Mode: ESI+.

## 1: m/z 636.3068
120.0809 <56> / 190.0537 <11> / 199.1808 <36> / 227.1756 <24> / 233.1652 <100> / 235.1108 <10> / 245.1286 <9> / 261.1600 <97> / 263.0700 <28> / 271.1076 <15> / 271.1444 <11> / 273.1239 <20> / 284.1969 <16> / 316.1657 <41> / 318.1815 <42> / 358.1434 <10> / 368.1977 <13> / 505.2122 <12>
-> Likely formula C30H45N5O8S ([M+H]+, ion C30H46N5O8S+). Class: Carboxylic acids and derivatives. (p = 0.96). Eluted at 255 s.
Peaks:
- 190.0537: C7H12NO3S+
- 199.1808: C11H23N2O+
- 227.1756: C12H23N2O2+
- 233.1652: C14H21N2O+
- 245.1286: C14H17N2O2+
- 261.1600: C15H21N2O2+
- 284.1969: C14H26N3O3+
- 318.1815: C17H24N3O3+
- 358.1434: C15H24N3O5S+
- 505.2122: C24H33N4O6S+

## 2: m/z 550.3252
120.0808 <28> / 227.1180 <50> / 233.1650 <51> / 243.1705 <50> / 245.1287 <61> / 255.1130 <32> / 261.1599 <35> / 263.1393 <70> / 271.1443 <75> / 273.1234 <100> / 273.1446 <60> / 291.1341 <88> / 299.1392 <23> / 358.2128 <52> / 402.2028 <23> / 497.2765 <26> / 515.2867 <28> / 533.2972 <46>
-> Likely formula C27H40N4O7 ([M+NH4]+, ion C27H44N5O7+). (p = 0.99). Eluted at 259 s.
Peaks:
- 227.1180: C14H15N2O+
- 233.1650: C14H21N2O+
- 243.1705: C12H23N2O3+
- 245.1287: C14H17N2O2+
- 255.1130: C15H15N2O2+
- 261.1599: C15H21N2O2+
- 263.1393: C14H19N2O3+
- 271.1443: C16H19N2O2+
- 273.1234: C15H17N2O3+
- 273.1446: C12H21N2O5+
- 291.1341: C15H19N2O4+
- 299.1392: C17H19N2O3+
- 358.2128: C20H28N3O3+
- 402.2028: C21H28N3O5+
- 497.2765: C27H37N4O5+ loss of 2 H2O + NH3
- 515.2867: C27H39N4O6+ loss of H2O + NH3
- 533.2972: C27H41N4O7+ loss of NH3

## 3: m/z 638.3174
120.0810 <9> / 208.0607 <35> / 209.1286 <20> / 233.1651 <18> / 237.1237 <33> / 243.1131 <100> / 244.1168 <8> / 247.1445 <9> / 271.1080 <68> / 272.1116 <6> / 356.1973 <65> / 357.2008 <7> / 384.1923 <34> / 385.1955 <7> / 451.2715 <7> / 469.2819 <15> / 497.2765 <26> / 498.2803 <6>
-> Unknown. Eluted at 261 s.

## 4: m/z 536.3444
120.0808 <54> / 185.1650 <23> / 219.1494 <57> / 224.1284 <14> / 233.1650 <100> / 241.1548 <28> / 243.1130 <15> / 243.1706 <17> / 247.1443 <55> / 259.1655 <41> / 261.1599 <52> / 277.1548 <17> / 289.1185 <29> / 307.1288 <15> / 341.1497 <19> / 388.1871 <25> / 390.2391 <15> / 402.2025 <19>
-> Likely formula C27H42N4O6 ([M+NH4]+, ion C27H46N5O6+). (p = 0.97). Eluted at 262 s.
Peaks:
- 185.1650: C10H21N2O+
- 219.1494: C13H19N2O+
- 224.1284: C12H18NO3+
- 233.1650: C14H21N2O+
- 241.1548: C12H21N2O3+
- 243.1130: C14H15N2O2+
- 243.1706: C12H23N2O3+
- 247.1443: C14H19N2O2+
- 259.1655: C12H23N2O4+
- 261.1599: C15H21N2O2+
- 277.1548: C15H21N2O3+
- 289.1185: C15H17N2O4+
- 307.1288: C15H19N2O5+
- 388.1871: C22H28O6+•
- 390.2391: C21H32N3O4+
- 402.2025: C23H30O6+•

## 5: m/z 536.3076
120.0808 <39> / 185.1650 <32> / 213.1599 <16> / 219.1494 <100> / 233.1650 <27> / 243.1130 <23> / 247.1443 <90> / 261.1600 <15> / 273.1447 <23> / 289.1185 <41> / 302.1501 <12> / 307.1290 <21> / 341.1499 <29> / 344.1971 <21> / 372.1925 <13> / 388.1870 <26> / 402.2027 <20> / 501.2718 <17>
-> Likely formula C26H38N4O7 ([M+NH4]+, ion C26H42N5O7+). (p = 0.99). Eluted at 263 s.
Peaks:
- 185.1650: C10H21N2O+
- 213.1599: C11H21N2O2+
- 219.1494: C13H19N2O+
- 233.1650: C14H21N2O+
- 243.1130: C14H15N2O2+
- 247.1443: C14H19N2O2+
- 261.1600: C15H21N2O2+
- 273.1447: C12H21N2O5+
- 289.1185: C15H17N2O4+
- 302.1501: C16H20N3O3+
- 307.1290: C15H19N2O5+
- 344.1971: C19H26N3O3+
- 372.1925: C20H26N3O4+
- 388.1870: C20H26N3O5+
- 402.2027: C21H28N3O5+
- 501.2718: C26H37N4O6+ loss of H2O + NH3

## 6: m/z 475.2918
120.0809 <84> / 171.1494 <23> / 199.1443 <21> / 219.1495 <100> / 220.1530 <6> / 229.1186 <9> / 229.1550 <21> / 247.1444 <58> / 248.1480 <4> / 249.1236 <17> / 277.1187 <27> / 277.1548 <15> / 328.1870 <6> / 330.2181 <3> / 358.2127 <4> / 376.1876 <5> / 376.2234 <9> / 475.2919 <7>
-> Likely formula C25H38N4O5 ([M+H]+, ion C25H39N4O5+). (p = 0.93). Eluted at 264 s.
Peaks:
- 171.1494: C9H19N2O+
- 199.1443: C10H19N2O2+
- 219.1495: C13H19N2O+
- 229.1186: C10H17N2O4+
- 229.1550: C11H21N2O3+
- 247.1444: C14H19N2O2+
- 249.1236: C13H17N2O3+
- 277.1187: C14H17N2O4+
- 277.1548: C15H21N2O3+
- 328.1870: C15H26N3O5+
- 376.1876: C19H26N3O5+ loss of C6H13N
- 376.2234: C20H30N3O4+ loss of C5H9NO
- 475.2919: C25H39N4O5+ (precursor)

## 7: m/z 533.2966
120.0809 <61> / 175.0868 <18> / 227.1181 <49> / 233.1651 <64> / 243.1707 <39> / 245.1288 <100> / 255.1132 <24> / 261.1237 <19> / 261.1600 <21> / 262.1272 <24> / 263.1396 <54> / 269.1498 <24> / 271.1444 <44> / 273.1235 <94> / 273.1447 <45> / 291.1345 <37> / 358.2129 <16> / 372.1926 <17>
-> Likely formula C27H40N4O7 ([M+H]+, ion C27H41N4O7+). Class: Carboxylic acids and derivatives. (p = 0.98). Eluted at 264 s.
Peaks:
- 175.0868: C10H11N2O+
- 227.1181: C14H15N2O+
- 233.1651: C14H21N2O+
- 243.1707: C12H23N2O3+
- 245.1288: C14H17N2O2+
- 255.1132: C15H15N2O2+
- 261.1237: C14H17N2O3+
- 261.1600: C15H21N2O2+
- 263.1396: C14H19N2O3+
- 269.1498: C13H21N2O4+
- 271.1444: C16H19N2O2+
- 273.1235: C15H17N2O3+
- 273.1447: C12H21N2O5+
- 291.1345: C15H19N2O4+
- 358.2129: C20H28N3O3+
- 372.1926: C20H26N3O4+

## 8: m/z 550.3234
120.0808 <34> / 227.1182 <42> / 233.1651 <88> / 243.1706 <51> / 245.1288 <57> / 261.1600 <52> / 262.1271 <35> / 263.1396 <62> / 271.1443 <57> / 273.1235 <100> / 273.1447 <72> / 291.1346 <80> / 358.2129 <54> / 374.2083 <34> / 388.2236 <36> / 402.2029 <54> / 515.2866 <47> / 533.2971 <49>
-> Likely formula C27H40N4O7 ([M+NH4]+, ion C27H44N5O7+). (p = 0.97). Eluted at 265 s.
Peaks:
- 227.1182: C14H15N2O+
- 233.1651: C14H21N2O+
- 243.1706: C12H23N2O3+
- 245.1288: C14H17N2O2+
- 261.1600: C15H21N2O2+
- 263.1396: C14H19N2O3+
- 271.1443: C16H19N2O2+
- 273.1235: C15H17N2O3+
- 273.1447: C12H21N2O5+
- 291.1346: C15H19N2O4+
- 358.2129: C20H28N3O3+
- 374.2083: C20H28N3O4+
- 388.2236: C21H30N3O4+
- 402.2029: C21H28N3O5+
- 515.2866: C27H39N4O6+ loss of H2O + NH3
- 533.2971: C27H41N4O7+ loss of NH3

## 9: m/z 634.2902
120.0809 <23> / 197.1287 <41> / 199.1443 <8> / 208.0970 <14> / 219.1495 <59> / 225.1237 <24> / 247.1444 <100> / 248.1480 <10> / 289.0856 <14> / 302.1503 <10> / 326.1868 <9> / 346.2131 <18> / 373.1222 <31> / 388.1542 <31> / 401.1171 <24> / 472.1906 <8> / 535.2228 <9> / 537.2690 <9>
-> Likely formula C30H43N5O8S ([M+H]+, ion C30H44N5O8S+). Class: Carboxylic acids and derivatives. (p = 0.96). Eluted at 265 s.
Peaks:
- 197.1287: C10H17N2O2+
- 199.1443: C10H19N2O2+
- 208.0970: C11H14NO3+
- 219.1495: C13H19N2O+
- 225.1237: C11H17N2O3+
- 247.1444: C14H19N2O2+
- 346.2131: C19H28N3O3+
- 373.1222: C19H21N2O4S+
- 388.1542: C16H26N3O6S+
- 401.1171: C20H21N2O5S+
- 472.1906: C24H30N3O5S+
- 535.2228: C25H35N4O7S+ loss of C5H9NO
- 537.2690: C29H37N4O6+ loss of CH7NO2S

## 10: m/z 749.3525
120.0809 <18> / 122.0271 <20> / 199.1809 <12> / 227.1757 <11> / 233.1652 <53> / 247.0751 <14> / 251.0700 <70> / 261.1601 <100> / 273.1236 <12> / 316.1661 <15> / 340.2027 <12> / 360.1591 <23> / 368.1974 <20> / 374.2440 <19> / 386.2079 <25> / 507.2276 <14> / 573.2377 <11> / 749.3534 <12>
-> Unassigned. Eluted at 266 s.

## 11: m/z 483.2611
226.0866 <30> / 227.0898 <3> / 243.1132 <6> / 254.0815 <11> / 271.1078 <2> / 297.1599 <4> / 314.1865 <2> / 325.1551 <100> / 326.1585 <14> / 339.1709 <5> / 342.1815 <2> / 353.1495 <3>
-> Likely formula C26H34N4O5 ([M+H]+, ion C26H35N4O5+). Class: Carboxylic acids and derivatives. (p = 0.90). Eluted at 267 s.
Peaks:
- 226.0866: C14H12NO2+
- 243.1132: C14H15N2O2+
- 254.0815: C15H12NO3+
- 297.1599: C18H21N2O2+
- 325.1551: C19H21N2O3+
- 339.1709: C20H23N2O3+

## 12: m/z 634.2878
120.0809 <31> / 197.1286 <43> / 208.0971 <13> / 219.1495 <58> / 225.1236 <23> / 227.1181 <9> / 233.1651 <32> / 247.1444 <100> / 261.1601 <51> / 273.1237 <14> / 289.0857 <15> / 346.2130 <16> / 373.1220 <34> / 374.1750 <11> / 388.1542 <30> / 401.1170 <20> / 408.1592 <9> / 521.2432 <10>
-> Likely formula C30H43N5O8S ([M+H]+, ion C30H44N5O8S+). Class: Carboxylic acids and derivatives. (p = 0.94). Eluted at 268 s.
Peaks:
- 197.1286: C10H17N2O2+
- 208.0971: C11H14NO3+
- 219.1495: C13H19N2O+
- 225.1236: C11H17N2O3+
- 233.1651: C14H21N2O+
- 247.1444: C14H19N2O2+
- 261.1601: C15H21N2O2+
- 346.2130: C19H28N3O3+
- 373.1220: C19H21N2O4S+
- 388.1542: C16H26N3O6S+
- 401.1170: C20H21N2O5S+
- 521.2432: C25H37N4O6S+

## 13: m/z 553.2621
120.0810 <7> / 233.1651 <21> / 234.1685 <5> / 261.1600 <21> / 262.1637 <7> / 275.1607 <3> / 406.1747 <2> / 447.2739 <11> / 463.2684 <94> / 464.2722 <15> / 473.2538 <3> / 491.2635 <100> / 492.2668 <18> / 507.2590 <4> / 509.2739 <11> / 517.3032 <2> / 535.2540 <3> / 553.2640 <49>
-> Likely formula C27H38N4O7 ([M+Na]+, ion C27H38N4NaO7+). (p = 0.93). Eluted at 272 s.
Peaks:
- 233.1651: C14H21N2O+
- 447.2739: C25H36N4NaO2+
- 491.2635: C26H36N4NaO4+ loss of CH2O3
- 509.2739: C26H38N4NaO5+ loss of CO2
- 553.2640: C27H38N4NaO7+ (precursor)

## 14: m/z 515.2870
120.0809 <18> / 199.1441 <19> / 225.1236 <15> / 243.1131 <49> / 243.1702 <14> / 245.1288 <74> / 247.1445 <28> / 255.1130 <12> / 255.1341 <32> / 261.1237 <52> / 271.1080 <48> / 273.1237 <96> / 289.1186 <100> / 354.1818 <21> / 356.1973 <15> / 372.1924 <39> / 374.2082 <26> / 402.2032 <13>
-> Likely formula C27H38N4O6 ([M+H]+, ion C27H39N4O6+). Class: Carboxylic acids and derivatives. (p = 0.91). Eluted at 274 s.
Peaks:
- 199.1441: C10H19N2O2+
- 225.1236: C11H17N2O3+
- 243.1131: C14H15N2O2+
- 243.1702: C12H23N2O3+
- 245.1288: C14H17N2O2+
- 247.1445: C14H19N2O2+
- 255.1130: C15H15N2O2+
- 255.1341: C12H19N2O4+
- 261.1237: C14H17N2O3+
- 271.1080: C15H15N2O3+
- 273.1237: C15H17N2O3+
- 289.1186: C15H17N2O4+
- 354.1818: C20H24N3O3+
- 356.1973: C20H26N3O3+
- 372.1924: C20H26N3O4+
- 374.2082: C20H28N3O4+
- 402.2032: C21H28N3O5+

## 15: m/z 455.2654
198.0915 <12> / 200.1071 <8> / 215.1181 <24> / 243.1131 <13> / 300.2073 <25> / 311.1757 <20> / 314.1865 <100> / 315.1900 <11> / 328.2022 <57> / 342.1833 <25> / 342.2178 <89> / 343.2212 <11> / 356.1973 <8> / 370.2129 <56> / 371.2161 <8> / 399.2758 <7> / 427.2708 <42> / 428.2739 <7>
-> Likely formula C25H34N4O4 ([M+H]+, ion C25H35N4O4+). Class: Carboxylic acids and derivatives. (p = 0.99). Eluted at 275 s.
Peaks:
- 198.0915: C13H12NO+
- 200.1071: C13H14NO+
- 215.1181: C13H15N2O+
- 243.1131: C14H15N2O2+
- 300.2073: C18H26N3O+
- 311.1757: C19H23N2O2+
- 314.1865: C18H24N3O2+
- 328.2022: C19H26N3O2+
- 342.2178: C20H28N3O2+
- 356.1973: C20H26N3O3+ loss of C5H9NO
- 370.2129: C21H28N3O3+ loss of C4H7NO
- 399.2758: C23H35N4O2+ loss of C2O2
- 427.2708: C24H35N4O3+ loss of CO

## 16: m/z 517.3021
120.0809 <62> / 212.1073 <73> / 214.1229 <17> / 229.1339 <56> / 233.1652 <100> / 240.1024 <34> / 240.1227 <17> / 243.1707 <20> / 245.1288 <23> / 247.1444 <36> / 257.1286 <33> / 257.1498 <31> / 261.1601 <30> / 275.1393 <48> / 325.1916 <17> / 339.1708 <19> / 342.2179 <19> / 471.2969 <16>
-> Likely formula C27H40N4O6 ([M+H]+, ion C27H41N4O6+). Class: Carboxylic acids and derivatives. (p = 0.95). Eluted at 279 s.
Peaks:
- 212.1073: C14H14NO+
- 214.1229: C14H16NO+
- 229.1339: C14H17N2O+
- 233.1652: C14H21N2O+
- 240.1024: C15H14NO2+
- 240.1227: C12H18NO4+
- 243.1707: C12H23N2O3+
- 245.1288: C14H17N2O2+
- 247.1444: C14H19N2O2+
- 257.1286: C15H17N2O2+
- 257.1498: C12H21N2O4+
- 261.1601: C15H21N2O2+
- 275.1393: C15H19N2O3+
- 325.1916: C20H25N2O2+
- 339.1708: C20H23N2O3+
- 342.2179: C20H28N3O2+
- 471.2969: C26H39N4O4+ loss of CH2O2

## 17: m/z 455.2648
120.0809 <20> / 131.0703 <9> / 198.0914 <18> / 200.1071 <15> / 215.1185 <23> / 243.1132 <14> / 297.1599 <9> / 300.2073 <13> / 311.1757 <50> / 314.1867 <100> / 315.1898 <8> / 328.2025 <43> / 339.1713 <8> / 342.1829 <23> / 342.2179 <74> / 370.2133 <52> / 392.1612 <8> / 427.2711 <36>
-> Likely formula C25H34N4O4 ([M+H]+, ion C25H35N4O4+). Class: Carboxylic acids and derivatives. (p = 0.98). Eluted at 280 s.
Peaks:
- 131.0703: C6H11O3+
- 198.0914: C13H12NO+
- 200.1071: C13H14NO+
- 215.1185: C13H15N2O+
- 243.1132: C14H15N2O2+
- 297.1599: C18H21N2O2+
- 300.2073: C18H26N3O+
- 311.1757: C19H23N2O2+
- 314.1867: C18H24N3O2+
- 328.2025: C19H26N3O2+
- 339.1713: C20H23N2O3+
- 342.2179: C20H28N3O2+
- 370.2133: C21H28N3O3+ loss of C4H7NO
- 427.2711: C24H35N4O3+ loss of CO

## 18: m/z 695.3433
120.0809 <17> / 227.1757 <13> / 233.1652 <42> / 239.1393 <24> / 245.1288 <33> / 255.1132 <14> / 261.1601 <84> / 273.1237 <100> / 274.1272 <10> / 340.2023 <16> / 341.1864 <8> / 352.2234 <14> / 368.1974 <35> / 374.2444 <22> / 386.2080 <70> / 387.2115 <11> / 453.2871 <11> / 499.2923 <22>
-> Unassigned. Eluted at 280 s.

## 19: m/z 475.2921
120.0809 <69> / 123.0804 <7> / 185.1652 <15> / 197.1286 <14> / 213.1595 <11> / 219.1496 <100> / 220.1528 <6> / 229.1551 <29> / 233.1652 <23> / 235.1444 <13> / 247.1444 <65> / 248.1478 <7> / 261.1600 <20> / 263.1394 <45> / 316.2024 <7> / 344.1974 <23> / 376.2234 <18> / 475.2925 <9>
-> Likely formula C25H38N4O5 ([M+H]+, ion C25H39N4O5+). (p = 0.96). Eluted at 283 s.
Peaks:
- 123.0804: C8H11O+
- 185.1652: C10H21N2O+
- 197.1286: C10H17N2O2+
- 213.1595: C11H21N2O2+
- 219.1496: C13H19N2O+
- 229.1551: C11H21N2O3+
- 233.1652: C14H21N2O+
- 235.1444: C13H19N2O2+
- 247.1444: C14H19N2O2+
- 261.1600: C15H21N2O2+
- 263.1394: C14H19N2O3+
- 316.2024: C18H26N3O2+
- 344.1974: C19H26N3O3+
- 376.2234: C20H30N3O4+ loss of C5H9NO
- 475.2925: C25H39N4O5+ (precursor)

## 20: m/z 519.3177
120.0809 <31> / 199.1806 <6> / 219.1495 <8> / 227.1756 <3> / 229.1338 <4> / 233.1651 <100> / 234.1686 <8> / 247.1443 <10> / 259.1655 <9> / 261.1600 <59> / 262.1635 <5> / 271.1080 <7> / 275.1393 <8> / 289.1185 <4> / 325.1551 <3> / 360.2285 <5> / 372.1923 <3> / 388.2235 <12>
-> Likely formula C27H42N4O6 ([M+H]+, ion C27H43N4O6+). (p = 0.97). Eluted at 285 s.
Peaks:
- 199.1806: C11H23N2O+
- 219.1495: C13H19N2O+
- 229.1338: C14H17N2O+
- 233.1651: C14H21N2O+
- 247.1443: C14H19N2O2+
- 259.1655: C12H23N2O4+
- 261.1600: C15H21N2O2+
- 271.1080: C15H15N2O3+
- 275.1393: C15H19N2O3+
- 360.2285: C20H30N3O3+
- 388.2235: C21H30N3O4+

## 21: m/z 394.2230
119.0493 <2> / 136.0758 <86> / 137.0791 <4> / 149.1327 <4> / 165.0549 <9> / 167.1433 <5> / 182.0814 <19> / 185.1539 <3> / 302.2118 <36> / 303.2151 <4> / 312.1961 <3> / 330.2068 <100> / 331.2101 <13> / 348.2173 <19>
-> Likely formula C21H31NO6 ([M+H]+, ion C21H32NO6+). Class: Carboxylic acids and derivatives. (p = 0.97). Eluted at 289 s.
Possible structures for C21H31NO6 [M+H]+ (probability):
- O=C(O)CCCCCCCCCCC(=O)NC(Cc1ccc(O)cc1)C(=O)O (in silico), p=0.19
- none of these, p=0.81
Peaks:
- 136.0758: C8H10NO+
- 165.0549: C9H9O3+
- 167.1433: C11H19O+
- 182.0814: C9H12NO3+
- 302.2118: C19H28NO2+ loss of C2H4O4
- 330.2068: C20H28NO3+ loss of CH2O2 + H2O
- 348.2173: C20H30NO4+ loss of CH2O2

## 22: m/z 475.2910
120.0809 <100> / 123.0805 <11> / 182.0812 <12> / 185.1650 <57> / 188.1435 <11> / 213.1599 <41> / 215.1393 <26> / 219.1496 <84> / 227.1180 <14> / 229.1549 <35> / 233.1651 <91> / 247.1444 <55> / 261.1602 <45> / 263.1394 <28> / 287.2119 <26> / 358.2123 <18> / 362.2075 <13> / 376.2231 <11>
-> Likely formula C25H38N4O5 ([M+H]+, ion C25H39N4O5+). (p = 0.93). Eluted at 289 s.
Peaks:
- 123.0805: C8H11O+
- 182.0812: C9H12NO3+
- 185.1650: C10H21N2O+
- 188.1435: C13H18N+
- 213.1599: C11H21N2O2+
- 215.1393: C10H19N2O3+
- 219.1496: C13H19N2O+
- 227.1180: C14H15N2O+
- 229.1549: C11H21N2O3+
- 233.1651: C14H21N2O+
- 247.1444: C14H19N2O2+
- 261.1602: C15H21N2O2+
- 263.1394: C14H19N2O3+
- 287.2119: C18H27N2O+
- 358.2123: C20H28N3O3+
- 362.2075: C19H28N3O4+
- 376.2231: C20H30N3O4+ loss of C5H9NO

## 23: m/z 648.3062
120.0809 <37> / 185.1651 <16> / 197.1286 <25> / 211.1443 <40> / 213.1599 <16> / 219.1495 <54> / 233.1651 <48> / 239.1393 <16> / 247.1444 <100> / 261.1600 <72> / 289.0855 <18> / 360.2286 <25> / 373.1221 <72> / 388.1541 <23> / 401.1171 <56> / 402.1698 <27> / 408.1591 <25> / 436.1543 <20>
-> Likely formula C31H45N5O8S ([M+H]+, ion C31H46N5O8S+). Class: Carboxylic acids and derivatives. (p = 0.98). Eluted at 290 s.
Peaks:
- 185.1651: C10H21N2O+
- 197.1286: C10H17N2O2+
- 211.1443: C11H19N2O2+
- 213.1599: C11H21N2O2+
- 219.1495: C13H19N2O+
- 233.1651: C14H21N2O+
- 239.1393: C12H19N2O3+
- 247.1444: C14H19N2O2+
- 261.1600: C15H21N2O2+
- 360.2286: C20H30N3O3+
- 373.1221: C19H21N2O4S+
- 388.1541: C16H26N3O6S+
- 401.1171: C20H21N2O5S+
- 402.1698: C17H28N3O6S+
- 408.1591: C19H26N3O5S+
- 436.1543: C20H26N3O6S+

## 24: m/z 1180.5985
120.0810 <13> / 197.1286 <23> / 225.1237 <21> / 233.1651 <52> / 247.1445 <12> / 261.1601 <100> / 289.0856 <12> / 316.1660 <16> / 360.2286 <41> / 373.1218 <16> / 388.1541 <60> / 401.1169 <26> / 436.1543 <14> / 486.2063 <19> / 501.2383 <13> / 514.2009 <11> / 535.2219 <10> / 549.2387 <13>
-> Not annotated. Eluted at 292 s.

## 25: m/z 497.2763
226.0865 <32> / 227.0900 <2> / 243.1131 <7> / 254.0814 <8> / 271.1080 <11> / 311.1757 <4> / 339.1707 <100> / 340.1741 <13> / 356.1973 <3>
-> Composition C27H37N4O5+; not identified further. (p = 0.95). Eluted at 293 s.
Peaks:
- 226.0865: C14H12NO2+
- 243.1131: C14H15N2O2+
- 254.0814: C15H12NO3+
- 271.1080: C15H15N2O3+
- 311.1757: C19H23N2O2+
- 339.1707: C20H23N2O3+

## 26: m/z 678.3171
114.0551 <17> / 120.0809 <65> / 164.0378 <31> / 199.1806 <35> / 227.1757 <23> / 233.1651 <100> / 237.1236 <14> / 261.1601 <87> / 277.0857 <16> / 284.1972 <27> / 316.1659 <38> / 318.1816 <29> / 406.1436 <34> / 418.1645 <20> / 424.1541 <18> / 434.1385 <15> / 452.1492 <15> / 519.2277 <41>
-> Likely formula C32H47N5O9S ([M+H]+, ion C32H48N5O9S+). Class: Carboxylic acids and derivatives. (p = 0.97). Eluted at 294 s.
Peaks:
- 114.0551: C5H8NO2+
- 164.0378: C5H10NO3S+
- 199.1806: C11H23N2O+
- 227.1757: C12H23N2O2+
- 233.1651: C14H21N2O+
- 237.1236: C12H17N2O3+
- 261.1601: C15H21N2O2+
- 284.1972: C14H26N3O3+
- 318.1816: C17H24N3O3+
- 406.1436: C19H24N3O5S+
- 418.1645: C17H28N3O7S+
- 424.1541: C19H26N3O6S+
- 434.1385: C20H24N3O6S+
- 452.1492: C20H26N3O7S+
- 519.2277: C25H35N4O6S+

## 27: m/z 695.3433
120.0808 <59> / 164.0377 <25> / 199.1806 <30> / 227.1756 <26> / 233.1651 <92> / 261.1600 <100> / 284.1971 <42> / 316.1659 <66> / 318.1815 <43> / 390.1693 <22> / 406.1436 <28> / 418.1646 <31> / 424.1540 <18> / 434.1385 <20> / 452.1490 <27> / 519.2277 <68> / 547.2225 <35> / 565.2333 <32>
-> Likely formula C32H47N5O9S ([M+NH4]+, ion C32H51N6O9S+). (p = 0.95). Eluted at 294 s.
Peaks:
- 164.0377: C5H10NO3S+
- 199.1806: C11H23N2O+
- 227.1756: C12H23N2O2+
- 233.1651: C14H21N2O+
- 261.1600: C15H21N2O2+
- 284.1971: C14H26N3O3+
- 318.1815: C17H24N3O3+
- 390.1693: C16H28N3O6S+
- 406.1436: C19H24N3O5S+
- 418.1646: C17H28N3O7S+
- 424.1540: C19H26N3O6S+
- 434.1385: C20H24N3O6S+
- 452.1490: C20H26N3O7S+
- 519.2277: C25H35N4O6S+
- 547.2225: C26H35N4O7S+
- 565.2333: C26H37N4O8S+

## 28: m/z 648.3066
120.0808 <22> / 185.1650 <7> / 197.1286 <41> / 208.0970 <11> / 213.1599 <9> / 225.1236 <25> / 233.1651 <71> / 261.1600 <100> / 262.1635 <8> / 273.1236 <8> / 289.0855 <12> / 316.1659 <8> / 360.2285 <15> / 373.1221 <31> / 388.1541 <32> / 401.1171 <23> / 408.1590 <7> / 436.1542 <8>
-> Likely formula C31H45N5O8S ([M+H]+, ion C31H46N5O8S+). Class: Carboxylic acids and derivatives. (p = 0.99). Eluted at 295 s.
Peaks:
- 185.1650: C10H21N2O+
- 197.1286: C10H17N2O2+
- 208.0970: C11H14NO3+
- 213.1599: C11H21N2O2+
- 225.1236: C11H17N2O3+
- 233.1651: C14H21N2O+
- 261.1600: C15H21N2O2+
- 360.2285: C20H30N3O3+
- 373.1221: C19H21N2O4S+
- 388.1541: C16H26N3O6S+
- 401.1171: C20H21N2O5S+
- 408.1590: C19H26N3O5S+
- 436.1542: C20H26N3O6S+

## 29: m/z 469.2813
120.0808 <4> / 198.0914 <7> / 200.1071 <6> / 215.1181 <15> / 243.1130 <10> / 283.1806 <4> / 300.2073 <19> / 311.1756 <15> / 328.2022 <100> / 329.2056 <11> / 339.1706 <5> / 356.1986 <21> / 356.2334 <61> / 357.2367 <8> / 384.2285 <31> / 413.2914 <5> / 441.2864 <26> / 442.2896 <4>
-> Likely formula C26H36N4O4 ([M+H]+, ion C26H37N4O4+). Class: Carboxylic acids and derivatives. (p = 0.98). Eluted at 296 s.
Peaks:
- 198.0914: C13H12NO+
- 200.1071: C13H14NO+
- 215.1181: C13H15N2O+
- 243.1130: C14H15N2O2+
- 283.1806: C18H23N2O+
- 300.2073: C18H26N3O+
- 311.1756: C19H23N2O2+
- 328.2022: C19H26N3O2+
- 339.1706: C20H23N2O3+
- 356.2334: C21H30N3O2+
- 384.2285: C22H30N3O3+ loss of C4H7NO
- 413.2914: C24H37N4O2+ loss of C2O2
- 441.2864: C25H37N4O3+ loss of CO

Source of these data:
Organism or sample type: Streptomyces sp.
Mass spectrometer: Q Exactive
Time: 14 days
Medium: ISP-2 agar
Material: culture extract
Extract: methanol
Method: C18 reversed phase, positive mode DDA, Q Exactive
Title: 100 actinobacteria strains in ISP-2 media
